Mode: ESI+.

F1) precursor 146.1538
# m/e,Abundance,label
41.0385,36,C3H5+
43.0536,100,C3H7+
57.0698,69,C4H9+ loss of C4H11NO
71.0857,6,C5H11+ loss of C3H9NO
Call: The ion is C8H20NO+. Likely class: Organonitrogen compounds. Elutes at 3.8 min.

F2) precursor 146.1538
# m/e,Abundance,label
41.0384,100,C3H5+
43.0537,55,C3H7+
55.0539,6,C4H7+ loss of C4H13NO
57.0700,10,C4H9+ loss of C4H11NO
64.9763,7,
81.9604,2,
84.9599,2,
130.0651,2,
Call: The ion is C8H20NO+. Elutes at 3.8 min.

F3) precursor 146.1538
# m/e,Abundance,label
41.0383,9,C3H5+
43.0535,51,C3H7+
57.0697,100,C4H9+ loss of C4H11NO
71.0854,61,C5H11+ loss of C3H9NO
146.1539,36,C8H20NO+ precursor
Call: The ion is C8H20NO+. Likely class: Organonitrogen compounds. Elutes at 3.8 min.

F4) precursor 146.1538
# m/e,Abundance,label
41.0383,20,C3H5+
43.0535,100,C3H7+
55.0539,3,
57.0697,59,C4H9+ loss of C4H11NO
71.0855,9,C5H11+ loss of C3H9NO
Call: The ion is C8H20NO+. Likely class: Organonitrogen compounds. Elutes at 3.8 min.

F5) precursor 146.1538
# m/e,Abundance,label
41.0385,100,C3H5+
43.0537,88,C3H7+
55.0539,4,C4H7+ loss of C4H13NO
57.0694,16,C4H9+ loss of C4H11NO
Call: The ion is C8H20NO+. Elutes at 3.8 min.

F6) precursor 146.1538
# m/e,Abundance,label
41.0380,4,C3H5+
43.0534,42,C3H7+
57.0697,100,C4H9+ loss of C4H11NO
71.0855,54,C5H11+ loss of C3H9NO
146.1542,44,C8H20NO+ precursor
Call: The ion is C8H20NO+. Likely class: Organonitrogen compounds. Elutes at 3.7 min.

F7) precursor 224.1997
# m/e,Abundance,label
41.0386,29,C3H5+
43.0537,36,C3H7+
55.9345,4,
56.0483,4,
56.9419,3,
57.0698,22,C4H9+
65.0379,17,C5H5+
66.0335,2,
67.0542,100,C5H7+
91.0561,3,
94.0662,9,
95.0483,10,C6H7O+
96.9379,4,
108.0819,2,
112.0746,4,C6H10NO+
120.9982,9,
190.8759,3,
Call: The ion is C14H26NO+. Elutes at 3.7 min.

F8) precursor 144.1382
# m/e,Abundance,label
40.9701,6,
41.0383,100,C3H5+
42.0097,4,
43.0190,5,
43.0536,75,C3H7+
44.0112,14,
45.9815,2,
55.0539,6,C4H7+ loss of C4H11NO
57.0333,13,C3H5O+ loss of C5H13N
57.0698,4,
59.0367,6,
60.9858,7,
62.9822,28,
67.0540,3,
81.9605,4,
Call: The ion is C8H18NO+. Elutes at 3.7 min.

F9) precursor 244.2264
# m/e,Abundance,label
56.0484,3,
57.0697,9,C4H9+
59.0482,11,C3H7O+
69.0697,2,
70.0649,10,C4H8N+
71.0722,2,
71.0854,2,
74.0598,10,C3H8NO+
84.0808,9,C5H10N+
112.1117,15,C7H14N+
128.1438,3,
154.1586,23,C10H20N+ loss of C4H10O2
168.1741,26,C11H22N+ loss of C3H8O2
169.1821,14,
186.1851,88,C11H24NO+ loss of C3H6O
187.1880,2,
208.1685,3,
244.2271,100,C14H30NO2+ precursor
Call: Ion C14H30NO2+, likely [M+H]+ of C14H29NO2; structure open. Elutes at 3.8 min.

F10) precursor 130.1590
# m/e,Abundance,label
41.0382,9,C3H5+ loss of C5H15N
43.0535,47,C3H7+ loss of C5H13N
44.9908,9,
56.9648,4,
57.0699,100,C4H9+ loss of C4H11N
66.0194,7,
71.0858,41,C5H11+ loss of C3H9N
74.0243,3,
74.0957,12,C4H12N+ loss of C4H8
88.9799,24,
89.0146,4,
89.0339,6,
94.0771,3,
130.1594,45,C8H20N+ precursor
Call: The ion is C8H20N+. Likely class: Organonitrogen compounds. May be an in-source fragment. Elutes at 3.7 min.

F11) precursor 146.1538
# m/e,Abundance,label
41.0384,7,C3H5+
43.0536,41,C3H7+
57.0698,100,C4H9+ loss of C4H11NO
71.0856,60,C5H11+ loss of C3H9NO
106.0046,3,
146.1542,36,C8H20NO+ precursor
Call: The ion is C8H20NO+. Likely class: Organonitrogen compounds. Elutes at 3.8 min.

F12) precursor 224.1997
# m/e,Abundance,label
41.0386,18,C3H5+
42.0337,2,
43.0538,21,C3H7+
54.9845,2,
55.0538,4,
57.0697,10,C4H9+
58.9596,3,
65.0377,13,C5H5+
67.0539,100,C5H7+
67.9341,6,
77.0367,5,
80.0478,4,
95.0482,5,C6H7O+
106.9851,4,
Call: The ion is C14H26NO+. Elutes at 3.7 min.

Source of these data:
MS platform: 6540 Q-TOF LC/MS
Sample metadata: run type: blank
Dataset: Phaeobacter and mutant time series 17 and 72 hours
